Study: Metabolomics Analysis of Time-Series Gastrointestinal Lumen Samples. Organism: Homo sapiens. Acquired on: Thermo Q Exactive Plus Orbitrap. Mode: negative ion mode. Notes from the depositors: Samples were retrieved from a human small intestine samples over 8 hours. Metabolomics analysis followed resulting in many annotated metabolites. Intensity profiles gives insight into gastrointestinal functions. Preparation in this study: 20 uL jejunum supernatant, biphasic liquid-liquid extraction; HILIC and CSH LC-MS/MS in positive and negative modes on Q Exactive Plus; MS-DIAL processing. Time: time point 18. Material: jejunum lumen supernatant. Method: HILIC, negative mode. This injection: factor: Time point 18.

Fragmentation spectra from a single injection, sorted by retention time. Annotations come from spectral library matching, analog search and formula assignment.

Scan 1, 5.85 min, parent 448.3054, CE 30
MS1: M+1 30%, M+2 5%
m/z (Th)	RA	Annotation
74.0231	38	C2H4NO2-
271.2293	1
304.2093	1
386.3026	1
404.3159	1
448.3054	100	precursor
-> Composition C26H42NO5-; not identified further. Likely class: Steroids and steroid derivatives.

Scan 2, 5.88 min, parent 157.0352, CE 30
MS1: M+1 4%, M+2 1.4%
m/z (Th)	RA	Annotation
71.0235	9	C2H3N2O- loss of C2H2N2O2
89.0228	100
97.0027	92	C3HN2O2- loss of CH4N2O
114.0292	84	C3H4N3O2- loss of HNCO
157.0351	10	precursor
-> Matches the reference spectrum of Allantoin. Formula C4H6N4O3, ion [M-H]-, structure NC(=O)NC1NC(=O)NC1=O. Compound class: Organoheterocyclic compounds > Azoles.

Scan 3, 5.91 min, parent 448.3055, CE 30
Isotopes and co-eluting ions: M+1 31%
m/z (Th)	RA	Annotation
50.0215	1
66.9819	1
74.0232	40	C2H4NO2-
356.1246	1
377.0745	1
386.3056	1
448.3052	100	precursor
-> Composition C26H42NO5-; not identified further. Likely class: Steroids and steroid derivatives.

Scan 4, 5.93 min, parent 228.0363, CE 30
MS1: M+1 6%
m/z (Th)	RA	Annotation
51.9913	3
71.0235	4
87.8624	3
97.0027	43	C3HN2O2- loss of C3H5N3O3
99.0183	19	C3H3N2O2- loss of C3H3N3O3
114.0293	21	C3H4N3O2- loss of C3H2N2O3
140.0087	50	C4H2N3O3- loss of C2H4N2O2
142.0241	100	C4H4N3O3- loss of C2H2N2O2
185.0302	38	C5H5N4O4- loss of HNCO
-> Ion formula probably C6H6N5O5-.

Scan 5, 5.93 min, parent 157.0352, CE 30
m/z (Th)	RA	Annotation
89.0228	100
97.0027	18	C3HN2O2- loss of CH4N2O
114.0293	19	C3H4N3O2- loss of HNCO
140.0071	2
-> Composition C4H5N4O3-; not identified further.

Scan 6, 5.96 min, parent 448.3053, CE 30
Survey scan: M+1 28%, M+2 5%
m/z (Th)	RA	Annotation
54.9950	1
74.0231	44	C2H4NO2-
89.0093	1
304.2261	1
386.3058	1
448.3051	100	precursor
-> Composition C26H42NO5-; not identified further. Likely class: Steroids and steroid derivatives.

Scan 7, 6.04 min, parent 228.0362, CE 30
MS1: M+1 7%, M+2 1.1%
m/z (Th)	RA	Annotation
71.0234	5	C2H3N2O- loss of C4H3N3O4
97.0027	48	C3HN2O2- loss of C3H5N3O3
99.0184	16	C3H3N2O2- loss of C3H3N3O3
114.0292	25	C3H4N3O2- loss of C3H2N2O3
140.0085	49	C4H2N3O3- loss of C2H4N2O2
142.0242	100	C4H4N3O3- loss of C2H2N2O2
185.0302	36	C5H5N4O4- loss of HNCO
-> Ion formula probably C6H6N5O5-.

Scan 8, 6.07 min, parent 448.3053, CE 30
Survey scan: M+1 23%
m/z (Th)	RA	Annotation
67.0426	2
74.0232	36	C2H4NO2-
84.9869	1
138.0876	2
448.3049	100	precursor
-> Composition C26H42NO5-; not identified further.
